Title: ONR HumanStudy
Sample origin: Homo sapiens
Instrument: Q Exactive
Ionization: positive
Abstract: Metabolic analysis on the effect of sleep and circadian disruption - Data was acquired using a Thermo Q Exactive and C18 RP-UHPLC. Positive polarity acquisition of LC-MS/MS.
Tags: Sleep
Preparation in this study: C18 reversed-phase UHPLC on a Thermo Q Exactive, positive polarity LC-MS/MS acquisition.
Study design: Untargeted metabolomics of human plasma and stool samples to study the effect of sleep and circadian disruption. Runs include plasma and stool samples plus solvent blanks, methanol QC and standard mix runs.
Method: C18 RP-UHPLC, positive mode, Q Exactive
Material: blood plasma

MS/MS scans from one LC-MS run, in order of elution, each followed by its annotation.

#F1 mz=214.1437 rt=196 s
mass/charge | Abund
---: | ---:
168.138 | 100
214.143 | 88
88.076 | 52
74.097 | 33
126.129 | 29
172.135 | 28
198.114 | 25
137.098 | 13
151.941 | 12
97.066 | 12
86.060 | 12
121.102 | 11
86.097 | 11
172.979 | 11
C11H20NO3+; most likely C11H19NO3 as [M+H]+. No structure assigned.
Peak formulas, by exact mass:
  m/z 74.097 C4H12N+
  m/z 86.060 C4H8NO+
  m/z 86.097 C5H12N+
  m/z 88.076 C4H10NO+
  m/z 97.066 C6H9O+
  m/z 121.102 C9H13+
  m/z 168.138 C10H18NO+
  m/z 214.143 C11H20NO3+ precursor

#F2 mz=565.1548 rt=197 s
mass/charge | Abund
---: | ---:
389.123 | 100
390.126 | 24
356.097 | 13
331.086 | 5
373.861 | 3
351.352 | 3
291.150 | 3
C26H29O14+; most likely C26H28O14 as [M+H]+. No structure assigned. Class: Flavonoids.
Peak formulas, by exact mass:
  m/z 331.086 C10H19O12+
  m/z 389.123 C20H21O8+

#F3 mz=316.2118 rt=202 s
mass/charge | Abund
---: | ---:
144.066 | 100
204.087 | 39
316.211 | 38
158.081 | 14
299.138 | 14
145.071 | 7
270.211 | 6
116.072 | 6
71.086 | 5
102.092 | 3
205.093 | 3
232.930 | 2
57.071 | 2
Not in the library, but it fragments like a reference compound (CCCCCC(CC)NC(CCCC(=O)O)C(=O)O) offset by +42.0106 = +C2H2O. (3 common, 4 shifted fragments) That gives C16H29NO5 ([M+H]+). Treat the relationship as a lead only.
Peak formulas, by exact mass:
  m/z 57.071 C4H9+
  m/z 71.086 C5H11+
  m/z 144.066 C6H10NO3+
  m/z 158.081 C7H12NO3+
  m/z 204.087 C8H14NO5+
  m/z 316.211 C16H30NO5+ precursor

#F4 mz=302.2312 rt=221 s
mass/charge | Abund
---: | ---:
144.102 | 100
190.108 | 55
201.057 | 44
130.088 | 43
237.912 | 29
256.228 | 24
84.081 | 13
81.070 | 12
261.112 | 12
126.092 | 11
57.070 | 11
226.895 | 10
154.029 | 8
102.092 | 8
C16H32NO4+; most likely C16H31NO4 as [M+H]+. No structure assigned.
Peak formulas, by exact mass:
  m/z 57.070 C4H9+
  m/z 81.070 C6H9+
  m/z 84.081 C5H10N+
  m/z 102.092 C5H12NO+
  m/z 126.092 C7H12NO+
  m/z 144.102 C7H14NO2+
  m/z 190.108 C8H16NO4+
  m/z 256.228 C15H30NO2+

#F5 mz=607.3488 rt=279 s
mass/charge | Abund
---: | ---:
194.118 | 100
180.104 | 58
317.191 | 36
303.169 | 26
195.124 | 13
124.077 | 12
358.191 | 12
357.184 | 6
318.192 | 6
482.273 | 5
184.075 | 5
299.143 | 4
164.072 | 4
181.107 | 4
C34H47N4O6+; most likely C34H46N4O6 as [M+H]+. No structure assigned.
Peak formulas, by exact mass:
  m/z 184.075 C12H10NO+
  m/z 194.118 C11H16NO2+
  m/z 303.169 C17H23N2O3+
  m/z 317.191 C23H25O+
  m/z 357.184 C25H25O2+
  m/z 358.191 C23H24N3O+

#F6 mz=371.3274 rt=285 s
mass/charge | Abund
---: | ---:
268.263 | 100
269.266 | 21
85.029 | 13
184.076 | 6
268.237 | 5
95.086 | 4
Ion formula C21H43N2O3+; adduct and structure open.
Peak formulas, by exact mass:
  m/z 85.029 C4H5O2+
  m/z 268.263 C17H34NO+

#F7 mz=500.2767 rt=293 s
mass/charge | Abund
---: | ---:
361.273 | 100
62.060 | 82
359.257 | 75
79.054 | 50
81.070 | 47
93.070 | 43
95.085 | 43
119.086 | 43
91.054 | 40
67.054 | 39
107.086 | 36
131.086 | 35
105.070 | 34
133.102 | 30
Ion formula C25H43NO7P+; adduct and structure open.
Peak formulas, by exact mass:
  m/z 62.060 C2H8NO+
  m/z 67.054 C5H7+
  m/z 79.054 C6H7+
  m/z 81.070 C6H9+
  m/z 91.054 C7H7+
  m/z 93.070 C7H9+
  m/z 95.085 C7H11+
  m/z 105.070 C8H9+
  m/z 107.086 C8H11+
  m/z 119.086 C9H11+
  m/z 131.086 C10H11+
  m/z 133.102 C10H13+
  m/z 359.257 C23H35O3+
  m/z 361.273 C23H37O3+

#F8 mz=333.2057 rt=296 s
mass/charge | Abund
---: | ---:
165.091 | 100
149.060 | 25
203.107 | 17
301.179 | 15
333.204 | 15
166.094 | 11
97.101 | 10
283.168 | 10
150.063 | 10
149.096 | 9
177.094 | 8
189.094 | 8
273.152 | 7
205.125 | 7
C20H29O4+; most likely C20H28O4 as [M+H]+. No structure assigned.
Peak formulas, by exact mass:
  m/z 97.101 C7H13+
  m/z 149.060 C9H9O2+
  m/z 149.096 C10H13O+
  m/z 165.091 C10H13O2+
  m/z 203.107 C13H15O2+
  m/z 283.168 C19H23O2+
  m/z 301.179 C19H25O3+
  m/z 333.204 C20H29O4+ precursor

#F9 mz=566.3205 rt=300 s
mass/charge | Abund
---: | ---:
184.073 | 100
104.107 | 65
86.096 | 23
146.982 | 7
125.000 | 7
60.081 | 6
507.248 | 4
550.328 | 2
Ion formula C28H50NNaO7P+; adduct and structure open.
Peak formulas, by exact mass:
  m/z 60.081 C3H10N+
  m/z 86.096 C5H12N+
  m/z 104.107 C5H14NO+
  m/z 146.982 C2H5NaO4P+
  m/z 507.248 C25H41NaO7P+

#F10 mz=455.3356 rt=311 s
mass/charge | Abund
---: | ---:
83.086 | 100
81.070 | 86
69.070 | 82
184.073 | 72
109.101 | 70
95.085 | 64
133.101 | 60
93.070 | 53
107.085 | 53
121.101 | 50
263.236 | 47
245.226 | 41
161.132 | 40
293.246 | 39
Level 4: C26H46O6 | [M+H]+.
Peak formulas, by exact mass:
  m/z 69.070 C5H9+
  m/z 81.070 C6H9+
  m/z 83.086 C6H11+
  m/z 93.070 C7H9+
  m/z 95.085 C7H11+
  m/z 107.085 C8H11+
  m/z 109.101 C8H13+
  m/z 121.101 C9H13+
  m/z 133.101 C10H13+
  m/z 161.132 C12H17+
  m/z 184.073 C9H12O4+•
  m/z 245.226 C18H29+
  m/z 263.236 C18H31O+
  m/z 293.246 C19H33O2+

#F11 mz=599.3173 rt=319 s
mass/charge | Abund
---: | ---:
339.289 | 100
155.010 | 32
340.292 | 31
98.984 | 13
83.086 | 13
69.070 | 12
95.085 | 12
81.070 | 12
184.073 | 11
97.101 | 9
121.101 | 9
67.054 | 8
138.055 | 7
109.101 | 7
Lipid LPI 18:1 (C27H51O12P, [M+H]+); chains and positions are not fixed.
Peak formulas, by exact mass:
  m/z 67.054 C5H7+
  m/z 69.070 C5H9+
  m/z 81.070 C6H9+
  m/z 83.086 C6H11+
  m/z 95.085 C7H11+
  m/z 97.101 C7H13+
  m/z 98.984 H4O4P+
  m/z 109.101 C8H13+
  m/z 121.101 C9H13+
  m/z 155.010 C3H8O5P+
  m/z 184.073 C9H12O4+•
  m/z 339.289 C21H39O3+

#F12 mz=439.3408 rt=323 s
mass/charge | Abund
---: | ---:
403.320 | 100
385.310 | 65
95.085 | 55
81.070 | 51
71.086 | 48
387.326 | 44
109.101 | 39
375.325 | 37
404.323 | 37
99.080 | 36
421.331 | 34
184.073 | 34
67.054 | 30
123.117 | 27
Ion C26H47O5+; neutral C26H46O5, RDBE 4; structure open.
Peak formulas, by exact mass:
  m/z 67.054 C5H7+
  m/z 71.086 C5H11+
  m/z 81.070 C6H9+
  m/z 95.085 C7H11+
  m/z 99.080 C6H11O+
  m/z 109.101 C8H13+
  m/z 123.117 C9H15+
  m/z 184.073 C9H12O4+•
  m/z 375.325 C25H43O2+
  m/z 385.310 C26H41O2+
  m/z 403.320 C26H43O3+
  m/z 421.331 C26H45O4+

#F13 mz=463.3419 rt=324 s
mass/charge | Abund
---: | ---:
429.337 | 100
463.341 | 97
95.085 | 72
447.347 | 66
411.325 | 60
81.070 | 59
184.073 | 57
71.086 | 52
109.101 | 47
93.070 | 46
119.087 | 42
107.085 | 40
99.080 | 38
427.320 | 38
The ion is best explained as C28H47O5+.
Peak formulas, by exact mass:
  m/z 71.086 C5H11+
  m/z 81.070 C6H9+
  m/z 93.070 C7H9+
  m/z 95.085 C7H11+
  m/z 99.080 C6H11O+
  m/z 107.085 C8H11+
  m/z 109.101 C8H13+
  m/z 184.073 C9H12O4+•
  m/z 427.320 C28H43O3+
  m/z 463.341 C28H47O5+ precursor

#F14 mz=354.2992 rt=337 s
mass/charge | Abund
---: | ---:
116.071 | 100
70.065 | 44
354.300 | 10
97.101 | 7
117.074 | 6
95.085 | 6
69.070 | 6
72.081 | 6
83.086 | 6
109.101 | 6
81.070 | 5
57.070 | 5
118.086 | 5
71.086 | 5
Ion formula C21H40NO3+; adduct and structure open. Class: Carboxylic acids and derivatives.
Peak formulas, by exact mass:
  m/z 57.070 C4H9+
  m/z 69.070 C5H9+
  m/z 70.065 C4H8N+
  m/z 71.086 C5H11+
  m/z 72.081 C4H10N+
  m/z 81.070 C6H9+
  m/z 83.086 C6H11+
  m/z 95.085 C7H11+
  m/z 97.101 C7H13+
  m/z 109.101 C8H13+
  m/z 116.071 C5H10NO2+
  m/z 118.086 C5H12NO2+
  m/z 354.300 C21H40NO3+ precursor

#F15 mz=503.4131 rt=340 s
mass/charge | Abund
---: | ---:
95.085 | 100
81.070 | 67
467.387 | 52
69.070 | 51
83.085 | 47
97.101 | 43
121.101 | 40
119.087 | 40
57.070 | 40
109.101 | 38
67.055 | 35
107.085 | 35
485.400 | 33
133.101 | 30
Ion formula C32H55O4+; adduct and structure open.
Peak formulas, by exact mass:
  m/z 57.070 C4H9+
  m/z 67.055 C5H7+
  m/z 69.070 C5H9+
  m/z 81.070 C6H9+
  m/z 83.085 C6H11+
  m/z 95.085 C7H11+
  m/z 97.101 C7H13+
  m/z 107.085 C8H11+
  m/z 109.101 C8H13+
  m/z 121.101 C9H13+
  m/z 133.101 C10H13+
  m/z 467.387 C32H51O2+
  m/z 485.400 C32H53O3+

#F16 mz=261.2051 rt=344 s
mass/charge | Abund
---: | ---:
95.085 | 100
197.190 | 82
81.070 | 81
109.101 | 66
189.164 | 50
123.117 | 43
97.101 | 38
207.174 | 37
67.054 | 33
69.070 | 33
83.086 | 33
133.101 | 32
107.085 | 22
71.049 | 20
C14H29O4+; most likely C14H28O4 as [M+H]+. No structure assigned.
Candidates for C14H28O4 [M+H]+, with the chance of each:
  2,14-dihydroxytetradecanoic acid, O=C(O)C(O)CCCCCCCCCCCCO, p=0.43
  other, p=0.57
Peak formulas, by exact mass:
  m/z 67.054 C5H7+
  m/z 69.070 C5H9+
  m/z 71.049 C4H7O+
  m/z 81.070 C6H9+
  m/z 83.086 C6H11+
  m/z 95.085 C7H11+
  m/z 97.101 C7H13+
  m/z 107.085 C8H11+
  m/z 109.101 C8H13+
  m/z 123.117 C9H15+
  m/z 133.101 C10H13+
  m/z 189.164 C14H21+
  m/z 197.190 C13H25O+
  m/z 207.174 C14H23O+

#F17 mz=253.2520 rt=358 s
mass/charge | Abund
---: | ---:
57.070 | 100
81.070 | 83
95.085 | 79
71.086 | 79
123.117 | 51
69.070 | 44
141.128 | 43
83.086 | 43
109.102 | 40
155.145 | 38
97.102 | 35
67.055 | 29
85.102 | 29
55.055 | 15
Ion formula C17H33O+; adduct and structure open.
Peak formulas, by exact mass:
  m/z 55.055 C4H7+
  m/z 57.070 C4H9+
  m/z 67.055 C5H7+
  m/z 69.070 C5H9+
  m/z 71.086 C5H11+
  m/z 81.070 C6H9+
  m/z 83.086 C6H11+
  m/z 85.102 C6H13+
  m/z 95.085 C7H11+
  m/z 97.102 C7H13+
  m/z 109.102 C8H13+
  m/z 123.117 C9H15+
  m/z 141.128 C9H17O+

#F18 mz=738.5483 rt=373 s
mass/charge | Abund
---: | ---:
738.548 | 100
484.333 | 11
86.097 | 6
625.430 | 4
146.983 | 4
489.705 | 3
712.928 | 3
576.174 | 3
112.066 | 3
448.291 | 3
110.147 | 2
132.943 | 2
Lipid HexCer 34:1;O3 (C40H77NO9, [M+Na]+); chains and positions are not fixed. Another ion of the same compound would help confirm this.
Peak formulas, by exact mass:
  m/z 86.097 C5H12N+
  m/z 448.291 C22H42NO8+
  m/z 625.430 C33H62NaO9+
  m/z 738.548 C40H77NNaO9+ precursor

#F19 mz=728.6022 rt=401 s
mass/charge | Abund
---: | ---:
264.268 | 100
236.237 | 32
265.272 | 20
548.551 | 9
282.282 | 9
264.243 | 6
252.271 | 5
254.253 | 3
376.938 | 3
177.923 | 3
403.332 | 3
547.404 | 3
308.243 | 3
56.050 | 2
Level 3: HexCer 36:1;O2 | C42H81NO8 | [M+H]+. Sum composition; the individual chains are not resolved.
Peak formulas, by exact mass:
  m/z 236.237 C16H30N+
  m/z 264.268 C18H34N+

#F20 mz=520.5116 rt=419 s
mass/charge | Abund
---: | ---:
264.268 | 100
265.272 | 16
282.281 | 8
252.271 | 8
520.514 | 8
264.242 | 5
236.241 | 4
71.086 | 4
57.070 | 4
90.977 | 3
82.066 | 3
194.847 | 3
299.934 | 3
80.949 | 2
C34H67NO3, seen as [M+H-H2O]+: Cer 18:1;O2/16:0.
Peak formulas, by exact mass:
  m/z 71.086 C5H11+
  m/z 82.066 C5H8N+
  m/z 264.268 C18H34N+
  m/z 520.514 C34H66NO2+ precursor

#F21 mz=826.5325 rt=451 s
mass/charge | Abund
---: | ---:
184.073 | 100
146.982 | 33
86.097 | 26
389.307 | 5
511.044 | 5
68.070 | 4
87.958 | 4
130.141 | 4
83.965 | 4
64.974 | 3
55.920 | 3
Ion formula C46H78NNaO8P+; adduct and structure open. Another ion of the same compound would help confirm this.
Peak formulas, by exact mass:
  m/z 86.097 C5H12N+
  m/z 146.982 C2H5NaO4P+
